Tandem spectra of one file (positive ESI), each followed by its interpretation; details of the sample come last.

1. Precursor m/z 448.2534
[448.2524,184] C21H38NO9+ precursor | [372.2087,163] | [371.2048,916] C19H31O7+ | [371.1724,270] | [311.1916,652] | [251.1610,298] C15H23O3+
[241.1810,240] C17H23N+• | [235.1695,314] | [215.1268,332] C11H19O4+ | [209.1524,221] C13H21O2+ | [207.1372,209] C13H19O2+ | [193.1691,227]
[191.1400,839] | [175.1474,320] C13H19+ | [163.1445,160] | [137.0968,227] | [135.1157,157] C10H15+ | [133.0999,999] C10H13+
[132.0893,166] | [121.0973,221] | [119.0819,397] | [81.0696,154] C6H9+
Composition C21H38NO9+; not identified further. Estimated probability 0.92. Retention 4.7 min.

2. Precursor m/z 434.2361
[434.2377,105] C20H36NO9+ precursor | [357.1888,196] C18H29O7+ | [299.1630,54] C19H23O3+ | [298.1718,219] | [297.1687,999] C16H25O5+ | [255.1546,48]
[239.1542,54] | [238.1524,52] | [237.1476,371] C14H21O3+ | [195.1364,98] C12H19O2+ | [178.1321,86] | [177.1260,813] C12H17O+
[161.1337,99] | [160.1177,133] | [159.1150,329] C12H15+ | [135.1154,135] C10H15+ | [133.0994,80] C10H13+ | [131.0836,54] C10H11+
[121.0631,80] C8H9O+ | [119.0841,261] C9H11+ | [95.0468,56] | [79.0552,74]
C20H36NO9+; most likely C20H32O9 as [M+NH4]+. No structure assigned. Likely class: Carboxylic acids and derivatives. Estimated probability 0.94. Retention 4.6 min.

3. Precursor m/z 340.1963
[340.1961,999] C14H30NO8+ precursor | [325.1817,152] | [323.1704,195] | [305.1606,64] | [295.1666,80] | [287.1386,105]
[235.1167,162] C10H19O6+ | [229.0887,66] | [198.0751,114] | [191.0534,80] | [186.1171,61] | [180.0628,218]
[177.1105,187] | [173.0871,66] | [147.0643,257] C6H11O4+ | [145.1034,78] | [133.0849,400] | [124.0331,61]
[103.0750,244] C5H11O2+ | [103.0385,444] C4H7O3+ | [89.0585,378] C4H9O2+ | [87.0433,649] C4H7O2+
C14H30NO8+; most likely C14H26O8 as [M+NH4]+. No structure assigned. Estimated probability 0.94. Retention 2.6 min.
Possible structures for C14H26O8 [M+NH4]+ (probability): 1,4,7,10,13,16,19-heptaoxacyclohenicosan-2-one, O=C1COCCOCCOCCOCCOCCOCCO1 0.42; other 0.58

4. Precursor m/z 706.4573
[706.4589,999] C32H68NO15+ precursor | [704.4589,25] | [703.4341,21] | [703.2007,22] | [691.3937,25] | [690.4581,24]
[689.4322,113] | [627.3125,20] | [408.2564,19] | [325.2100,35] | [265.1504,22] | [227.1643,23]
[221.1387,29] | [187.1371,22] | [178.0893,19] | [177.1117,67] | [144.1080,23] | [143.1058,666] C8H15O2+
[134.0891,30] | [133.0844,115] | [89.0590,96] C4H9O2+ | [87.0421,21]
C32H68NO15+; most likely C32H64O15 as [M+NH4]+. No structure assigned. Estimated probability 0.92. Retention 4.4 min.
Possible structures for C32H64O15 [M+NH4]+ (probability): CCCCCC(=O)OCCOCCOCCOCCOCCOCCOCCOCCOCCOCCOCCOCCOCCO (in silico) 0.18; other 0.82

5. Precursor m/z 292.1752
[290.2686,361] | [290.2253,51] | [267.1303,45] | [233.1539,48] | [233.1197,44] | [228.2282,99]
[216.1259,92] | [215.1271,931] C11H19O4+ | [214.1505,85] | [213.1451,40] | [155.9760,38] | [155.1048,453] C9H15O2+
[136.1215,45] | [135.1137,84] | [133.0997,38] | [130.0615,50] | [114.0983,45] | [109.0994,55] C8H13+
[97.0599,42] | [96.0865,139] | [95.0846,999] C7H11+ | [92.0543,42]
C13H26NO6+; most likely C13H22O6 as [M+NH4]+. No structure assigned. Another ion of the same compound would help confirm this. Estimated probability 0.91. Retention 4.3 min.

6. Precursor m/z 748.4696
[748.4695,696] C34H70NO16+ precursor | [745.4111,26] | [732.4415,31] | [731.4357,30] | [695.4232,21] | [670.5242,32]
[549.3223,20] | [373.2711,25] | [309.2802,92] | [235.1171,44] C10H19O6+ | [215.1600,20] | [172.1420,65]
[171.1376,999] C10H19O2+ | [147.0611,26] | [133.0847,90] | [131.0880,20] | [127.1118,30] | [103.0381,161] C4H7O3+
[89.0586,36] | [87.0428,40] C4H7O2+
C34H70NO16+; most likely C34H66O16 as [M+NH4]+. No structure assigned. Likely class: Carboxylic acids and derivatives. Estimated probability 0.94. Retention 5.0 min.
Possible structures for C34H66O16 [M+NH4]+ (probability): CCCCCCCC(=O)OCCOCCOCCOCCOCCOCCOCCOCCOCCOCCOCCOCCOCC(=O)O 0.46; other 0.54

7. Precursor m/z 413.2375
[413.2343,150] C18H37O10+ precursor | [399.2559,38] | [397.2507,59] | [395.1650,20] | [369.3841,22] | [362.1956,22]
[309.1871,24] | [221.1409,40] | [220.1194,21] | [219.1227,61] C10H19O5+ | [207.1146,24] | [177.1100,75]
[165.0249,22] | [157.0844,21] | [133.0845,361] | [131.0706,28] | [115.0738,108] C6H11O2+ | [107.0678,20]
[103.0361,27] | [89.0582,261] C4H9O2+ | [88.0475,73] | [87.0428,999] C4H7O2+
C18H37O10+; most likely C18H36O10 as [M+H]+. No structure assigned. Estimated probability 0.93. Retention 2.9 min.
Possible structures for C18H36O10 [M+H]+ (probability): CC(=O)OCCOCCOCCOCCOCCOCCOCCOCCO (in silico) 0.15; OCCOCCOCCOC=COCCOCCOCCOCCOCCO 0.08; COC(=O)CCOCCOCCOCCOCCOCCOCCOCCO 0.07; other 0.70

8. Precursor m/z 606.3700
[606.3702,999] C26H56NO14+ precursor | [592.3315,12] | [591.3528,23] | [590.3452,70] | [589.3425,289] C26H53O14+ | [309.1852,10]
[263.1495,21] | [221.1380,11] | [219.1226,46] C10H19O5+ | [177.1105,61] | [175.0937,13] | [135.0169,10]
[134.0866,11] | [133.0845,165] | [131.0686,35] C6H11O3+ | [89.0589,169] C4H9O2+ | [88.0451,11] | [87.0429,479] C4H7O2+
C26H56NO14+; most likely C26H52O14 as [M+NH4]+. No structure assigned. Estimated probability 0.99. Retention 3.2 min.
Possible structures for C26H52O14 [M+NH4]+ (probability): CC(=O)OCCOCCOCCOCCOCCOCCOCCOCCOCCOCCOCCOCCO (in silico) 0.18; COC(=O)CCOCCOCCOCCOCCOCCOCCOCCOCCOCCOCCOCCO 0.04; other 0.78

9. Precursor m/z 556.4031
[556.4075,288] C27H58NO10+ precursor | [553.2983,27] | [540.3826,50] | [539.3849,130] | [415.2536,26] | [309.2049,23]
[221.1387,33] | [215.1920,28] | [215.1295,42] | [214.1872,104] | [213.1839,999] C13H25O2+ | [199.1709,21]
[177.1083,67] | [173.0891,21] | [172.1496,28] | [171.1361,25] | [155.0973,34] | [133.0854,149]
[102.0668,38] | [89.0588,198] C4H9O2+
C27H58NO10+; most likely C27H54O10 as [M+NH4]+. No structure assigned. Estimated probability 0.96. Retention 5.9 min.
Possible structures for C27H54O10 [M+NH4]+ (probability): CCCCCCCCCCC(=O)OCCOCCOCCOCCOCCOCCOCCOCCO (in silico) 0.18; other 0.82

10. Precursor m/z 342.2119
[340.1945,133] | [327.2185,21] | [327.1959,29] | [326.1831,48] | [325.1852,263] C14H29O8+ | [323.1661,27]
[295.1742,21] | [232.0192,23] | [219.1238,29] | [180.0704,29] | [177.1107,42] | [163.0708,23]
[147.0646,20] | [133.0836,115] | [103.0731,22] | [89.0588,65] C4H9O2+ | [88.0445,31] | [87.0426,999] C4H7O2+
C14H32NO8+; most likely C14H28O8 as [M+NH4]+. No structure assigned. Estimated probability 0.95. Retention 2.6 min.
Possible structures for C14H28O8 [M+NH4]+ (probability): formylmethyl hexaethylene glycol, O=CCOCCOCCOCCOCCOCCOCCO 0.07; 1,4,7,10,13,16-hexaoxacycloicosane-18,19-diol, OC1COCCOCCOCCOCCOCCOCC1O 0.04; CC(=O)OCCOCCOCCOCCOCCOCCO (in silico) 0.03; other 0.86

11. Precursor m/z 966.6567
[966.6559,423] C46H96NO19+ precursor | [965.1243,31] | [949.6250,21] | [228.2028,154] | [227.1992,999] C14H27O2+ | [221.1363,20]
[177.1106,55] | [133.0846,118] | [89.0582,87] C4H9O2+
C46H96NO19+; most likely C46H92O19 as [M+NH4]+. No structure assigned. Estimated probability 0.93. Retention 6.1 min.
Possible structures for C46H92O19 [M+NH4]+ (probability): CCCCCCCCCCCC(=O)OCCOCCOCCOCCOCCOCCOCCOCCOCCOCCOCCOCCOCCOCCOCCOCCOCCO (in silico) 0.19; other 0.81

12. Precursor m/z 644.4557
[644.4560,474] C31H66NO12+ precursor | [642.4518,33] | [642.3194,108] | [641.4631,47] | [641.4197,48] | [641.3775,34]
[641.3148,241] | [628.4349,51] | [627.4333,98] | [581.2944,36] | [298.2410,65] | [297.2449,62]
[281.2500,53] | [227.1976,35] | [221.1366,36] | [215.1245,45] | [214.1866,122] | [213.1847,999] C13H25O2+
[177.1097,69] | [133.0851,164] | [89.0582,185] C4H9O2+ | [87.0409,35]
C31H66NO12+; most likely C31H62O12 as [M+NH4]+. No structure assigned. Likely class: Fatty Acyls. Estimated probability 0.97. Retention 5.9 min.
Possible structures for C31H62O12 [M+NH4]+ (probability): CCCCCCCCCCC(=O)OCCOCCOCCOCCOCCOCCOCCOCCOCCOCCO (in silico) 0.19; other 0.81

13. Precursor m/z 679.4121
[679.4127,999] C30H63O16+ precursor | [635.3860,45] | [529.3268,19] | [485.2947,34] | [441.2673,40] | [415.2525,22]
[397.2411,31] | [353.2173,46] | [327.2012,25] | [309.1914,66] | [283.1747,35] | [265.1648,61]
[221.1368,112] C10H21O5+ | [219.1213,29] C10H19O5+ | [178.1156,33] | [177.1114,314] | [175.0945,36] C8H15O4+ | [134.0880,47]
[133.0848,649] | [131.0681,50] | [89.0584,475] C4H9O2+ | [87.0428,61] C4H7O2+
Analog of HO-PEG13-OH (OCCOCCOCCOCCOCCOCCOCCOCCOCCOCCOCCOCCOCCO); mass difference +88.0524, +C4H8O2. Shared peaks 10, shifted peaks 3. So [M+H]+ of C30H62O16. The link is tentative. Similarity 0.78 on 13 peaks. Retention 3.1 min.

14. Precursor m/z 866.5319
[866.5303,999] C39H80NO19+ precursor | [850.4944,63] C38H76NO19+ | [849.5118,66] | [846.5193,31] | [831.5010,33] | [749.4653,49] C38H69O14+
[435.2576,60] C21H39O9+ | [347.2100,86] | [329.1978,54] | [304.1831,39] | [303.1798,209] C15H27O6+ | [259.1541,160] C16H21NO2+•
[217.1326,60] | [216.1265,101] | [215.1274,961] C11H19O4+ | [197.1185,54] | [177.1142,113] | [133.0855,273]
[125.0999,84] | [93.0684,35] | [89.0596,116] C4H9O2+ | [81.0683,35]
C39H80NO19+; most likely C39H76O19 as [M+NH4]+. No structure assigned. Estimated probability 0.91. Retention 4.0 min.
Possible structures for C39H76O19 [M+NH4]+ (probability): O=C(O)CCCCCCCC(=O)OCCOCCOCCOCCOCCOCCOCCOCCOCCOCCOCCOCCOCCOCCOCCO (in silico) 0.20; other 0.80

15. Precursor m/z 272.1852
[261.9337,77] | [255.1572,999] C14H23O4+ | [251.1076,83] | [242.1041,91] | [232.1204,86] | [225.1346,83]
[213.1732,119] | [211.1322,83] C12H19O3+ | [200.0965,75] | [197.1426,89] | [195.1378,708] C12H19O2+ | [195.1096,100]
[169.1220,100] C10H17O2+ | [152.1560,75] | [151.1119,100] | [145.1062,77] | [139.0773,77] | [137.0925,80]
[135.1134,72] | [123.1135,75] | [109.0945,72] | [93.0675,100]
Composition C14H26NO4+; not identified further. Estimated probability 0.92. Retention 4.5 min.

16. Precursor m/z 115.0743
[115.0739,999] C6H11O2+ precursor | [98.0666,81] | [97.0637,420] C6H9O+ | [90.9416,75]
C6H11O2+; most likely C6H10O2 as [M+H]+. No structure assigned. Estimated probability 0.92. Retention 1.1 min.
Possible structures for C6H10O2 [M+H]+ (probability): Hexane-2,5-dione, CC(=O)CCC(C)=O 0.18; 5-Hexanolide, CC1CCCC(=O)O1 0.04; Gamma-Caprolactone, CCC1CCC(=O)O1 0.03; other 0.75

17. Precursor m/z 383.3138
[365.3052,262] | [305.2831,824] C21H37O+ | [287.2754,562] | [219.2110,189] | [205.1902,252] | [191.1790,192] C14H23+
[179.1790,279] C13H23+ | [175.1458,218] | [149.1300,432] | [143.0653,170] | [137.1305,204] | [135.1161,543] C10H15+
[123.1152,238] C9H15+ | [121.1014,410] C9H13+ | [119.0870,170] | [109.1004,453] C8H13+ | [107.0844,225] C8H11+ | [101.0580,179] C5H9O2+
[97.0984,172] | [95.0849,999] C7H11+ | [83.0832,255] | [81.0680,407]
C23H43O4+; most likely C23H42O4 as [M+H]+. No structure assigned. Likely class: Fatty Acyls. Estimated probability 0.90. Retention 7.2 min.
Possible structures for C23H42O4 [M+H]+ (probability): 2,4-dihydroxyhenicosa-12,15-dienyl acetate, CCCCCC=CCC=CCCCCCCCC(O)CC(O)COC(C)=O 0.37; other 0.63

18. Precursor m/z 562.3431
[562.3439,999] C24H52NO13+ precursor | [548.8047,15] | [547.3257,32] | [546.3184,94] | [546.2664,16] | [545.3156,476] C24H49O13+
[457.2650,26] | [309.1910,23] | [307.1733,23] C14H27O7+ | [265.1631,16] C12H25O6+ | [263.1469,27] C12H23O6+ | [221.1396,22]
[219.1236,48] | [177.1110,88] | [175.0950,37] C8H15O4+ | [133.0844,183] | [131.0700,54] C6H11O3+ | [89.0582,157] C4H9O2+
[88.0462,33] | [87.0425,701] C4H7O2+
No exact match. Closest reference: dodecaethylene glycol, OCCOCCOCCOCCOCCOCCOCCOCCOCCOCCOCCOCCO ([M+NH4]+ 564.3590), shifted by -2.0157 (-H2). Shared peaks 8, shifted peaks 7. That gives C24H48O13 ([M+NH4]+). The link is tentative. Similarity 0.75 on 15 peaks. Retention 3.2 min.

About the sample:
Source: Homo sapiens
Instrument: maXis
Study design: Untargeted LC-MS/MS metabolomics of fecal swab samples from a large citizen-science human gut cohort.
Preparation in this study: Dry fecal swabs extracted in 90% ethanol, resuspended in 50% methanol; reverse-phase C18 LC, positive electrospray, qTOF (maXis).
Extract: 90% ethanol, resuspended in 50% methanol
Material: feces
Clinical group: unhealthy (not otherwise specified)
Data set: AmericanGut3K dataset
Tags: Fecal
Accession: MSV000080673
